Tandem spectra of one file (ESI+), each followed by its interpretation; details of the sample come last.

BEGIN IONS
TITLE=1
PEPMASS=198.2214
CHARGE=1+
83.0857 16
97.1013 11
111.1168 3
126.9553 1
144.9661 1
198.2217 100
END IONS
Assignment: Composition C13H28N+; not identified further. Retention time: 8.6 min.
Fragment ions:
m/z 198.2217 precursor
m/z 111.1168 C8H15+ (loss of C5H13N)
m/z 97.1013 C7H13+
m/z 83.0857 C6H11+

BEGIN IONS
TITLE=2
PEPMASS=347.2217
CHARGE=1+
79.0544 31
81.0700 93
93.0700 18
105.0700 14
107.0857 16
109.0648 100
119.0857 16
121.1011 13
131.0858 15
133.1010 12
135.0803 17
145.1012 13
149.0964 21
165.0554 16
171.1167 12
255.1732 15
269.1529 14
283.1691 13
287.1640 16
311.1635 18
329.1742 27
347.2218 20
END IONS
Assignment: Ion C21H31O4+, likely [M+H]+ of C21H30O4; structure open. Retention time: 8.3 min.
Fragment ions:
m/z 347.2218 precursor
m/z 287.1640 C18H23O3+ (loss of C3H8O)
m/z 283.1691 C19H23O2+ (loss of C2H8O2)
m/z 269.1529 C18H21O2+ (loss of C3H10O2)
m/z 171.1167 C13H15+
m/z 165.0554 C9H9O3+
m/z 149.0964 C10H13O+
m/z 135.0803 C9H11O+
m/z 131.0858 C10H11+
m/z 121.1011 C9H13+
m/z 119.0857 C9H11+
m/z 109.0648 C7H9O+
m/z 107.0857 C8H11+
m/z 105.0700 C8H9+
m/z 93.0700 C7H9+
m/z 81.0700 C6H9+
m/z 79.0544 C6H7+

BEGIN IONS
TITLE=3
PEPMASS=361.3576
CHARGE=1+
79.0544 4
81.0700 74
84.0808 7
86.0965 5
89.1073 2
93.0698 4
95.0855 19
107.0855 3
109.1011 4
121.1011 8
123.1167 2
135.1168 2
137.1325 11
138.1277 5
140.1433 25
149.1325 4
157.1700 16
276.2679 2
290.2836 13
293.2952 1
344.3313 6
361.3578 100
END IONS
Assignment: Composition C24H45N2+; not identified further. Retention time: 8.4 min.
Fragment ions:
m/z 361.3578 precursor
m/z 344.3313 C24H42N+ (loss of NH3)
m/z 290.2836 C20H36N+ (loss of C4H9N)
m/z 157.1700 C9H21N2+
m/z 149.1325 C11H17+
m/z 140.1433 C9H18N+
m/z 138.1277 C9H16N+
m/z 137.1325 C10H17+
m/z 121.1011 C9H13+
m/z 109.1011 C8H13+
m/z 107.0855 C8H11+
m/z 95.0855 C7H11+
m/z 93.0698 C7H9+
m/z 86.0965 C5H12N+
m/z 84.0808 C5H10N+
m/z 81.0700 C6H9+
m/z 79.0544 C6H7+

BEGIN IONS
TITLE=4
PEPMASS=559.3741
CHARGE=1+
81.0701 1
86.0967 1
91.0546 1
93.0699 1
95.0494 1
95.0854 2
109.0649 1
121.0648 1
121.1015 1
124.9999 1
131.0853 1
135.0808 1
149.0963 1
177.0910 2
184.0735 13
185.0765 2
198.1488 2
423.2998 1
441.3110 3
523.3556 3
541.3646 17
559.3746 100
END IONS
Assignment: Precursor ion composition C32H51N2O6+; no structure assigned. Retention time: 8.3 min.
Fragment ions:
m/z 559.3746 precursor
m/z 541.3646 C32H49N2O5+ (loss of H2O)
m/z 441.3110 C27H41N2O3+
m/z 198.1488 C11H20NO2+
m/z 184.0735 C9H12O4+•
m/z 177.0910 C11H13O2+
m/z 149.0963 C10H13O+
m/z 121.1015 C9H13+
m/z 109.0649 C7H9O+
m/z 95.0854 C7H11+
m/z 95.0494 C6H7O+
m/z 91.0546 C7H7+
m/z 86.0967 C5H12N+
m/z 81.0701 C6H9+

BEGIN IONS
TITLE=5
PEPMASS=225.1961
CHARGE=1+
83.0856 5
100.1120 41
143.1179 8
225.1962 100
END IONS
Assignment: C13H24N2O, seen as [M+H]+; assigned to Dicyclohexylurea, O=C(NC1CCCCC1)NC1CCCCC1. Class: Organic carbonic acids and derivatives. Retention time: 8.4 min.
Fragment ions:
m/z 225.1962 precursor
m/z 143.1179 C7H15N2O+ (loss of C6H10)
m/z 100.1120 C6H14N+
m/z 83.0856 C6H11+
Candidates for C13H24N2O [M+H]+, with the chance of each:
0.98 Dicyclohexylurea, O=C(NC1CCCCC1)NC1CCCCC1
0.02 not listed

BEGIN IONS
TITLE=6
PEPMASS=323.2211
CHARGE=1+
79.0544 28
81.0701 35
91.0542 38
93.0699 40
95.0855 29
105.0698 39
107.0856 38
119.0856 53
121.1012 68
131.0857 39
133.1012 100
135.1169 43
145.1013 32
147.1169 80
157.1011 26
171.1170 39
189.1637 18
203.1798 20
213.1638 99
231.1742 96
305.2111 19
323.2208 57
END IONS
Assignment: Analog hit: Dihydrotestosterone | CC12CCC3C(CCC4CC(=O)CCC43C)C1CCC2O | [M+H]+ | delta +31.9898 | +O2. Likely C19H30O4, observed as [M+H]+. The formula is firmer than the structure. Retention time: 8.4 min.
Fragment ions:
m/z 323.2208 precursor
m/z 305.2111 C19H29O3+ (loss of H2O)
m/z 213.1638 C16H21+
m/z 203.1798 C15H23+
m/z 189.1637 C14H21+
m/z 171.1170 C13H15+
m/z 157.1011 C12H13+
m/z 147.1169 C11H15+
m/z 135.1169 C10H15+
m/z 131.0857 C10H11+
m/z 121.1012 C9H13+
m/z 119.0856 C9H11+
m/z 107.0856 C8H11+
m/z 105.0698 C8H9+
m/z 95.0855 C7H11+
m/z 93.0699 C7H9+
m/z 91.0542 C7H7+
m/z 81.0701 C6H9+
m/z 79.0544 C6H7+

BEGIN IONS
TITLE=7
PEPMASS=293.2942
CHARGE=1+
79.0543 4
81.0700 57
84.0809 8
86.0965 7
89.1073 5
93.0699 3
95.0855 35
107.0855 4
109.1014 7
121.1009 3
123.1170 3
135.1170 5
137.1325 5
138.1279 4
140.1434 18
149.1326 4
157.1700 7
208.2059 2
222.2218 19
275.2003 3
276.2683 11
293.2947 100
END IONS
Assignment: Ion C19H37N2+, likely [M+H]+ of C19H36N2; structure open. Retention time: 8.5 min.
Fragment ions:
m/z 293.2947 precursor
m/z 276.2683 C19H34N+ (loss of NH3)
m/z 222.2218 C15H28N+ (loss of C4H9N)
m/z 208.2059 C14H26N+ (loss of C5H11N)
m/z 157.1700 C9H21N2+
m/z 149.1326 C11H17+
m/z 140.1434 C9H18N+
m/z 138.1279 C9H16N+
m/z 137.1325 C10H17+
m/z 135.1170 C10H15+
m/z 123.1170 C9H15+
m/z 121.1009 C9H13+
m/z 109.1014 C8H13+
m/z 107.0855 C8H11+
m/z 95.0855 C7H11+
m/z 93.0699 C7H9+
m/z 89.1073 C4H13N2+
m/z 86.0965 C5H12N+
m/z 84.0809 C5H10N+
m/z 81.0700 C6H9+
m/z 79.0543 C6H7+

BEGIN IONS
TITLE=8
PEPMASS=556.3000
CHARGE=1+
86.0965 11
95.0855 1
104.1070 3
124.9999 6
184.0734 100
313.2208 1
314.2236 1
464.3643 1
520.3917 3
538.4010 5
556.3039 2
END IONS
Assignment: Composition C28H47NO8P+; not identified further. Retention time: 8.4 min.
Fragment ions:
m/z 556.3039 precursor
m/z 184.0734 C5H15NO4P+
m/z 124.9999 C2H6O4P+
m/z 86.0965 C5H12N+

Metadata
Source given for the study: environmental samples
Acquired on: Q Exactive
Preparation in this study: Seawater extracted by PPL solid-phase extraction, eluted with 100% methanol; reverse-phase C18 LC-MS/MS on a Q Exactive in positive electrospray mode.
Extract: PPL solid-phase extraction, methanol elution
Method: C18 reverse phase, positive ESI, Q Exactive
Latitude and longitude as deposited: 34.85 N, 121.56 W
Material: seawater dissolved organic matter
Title: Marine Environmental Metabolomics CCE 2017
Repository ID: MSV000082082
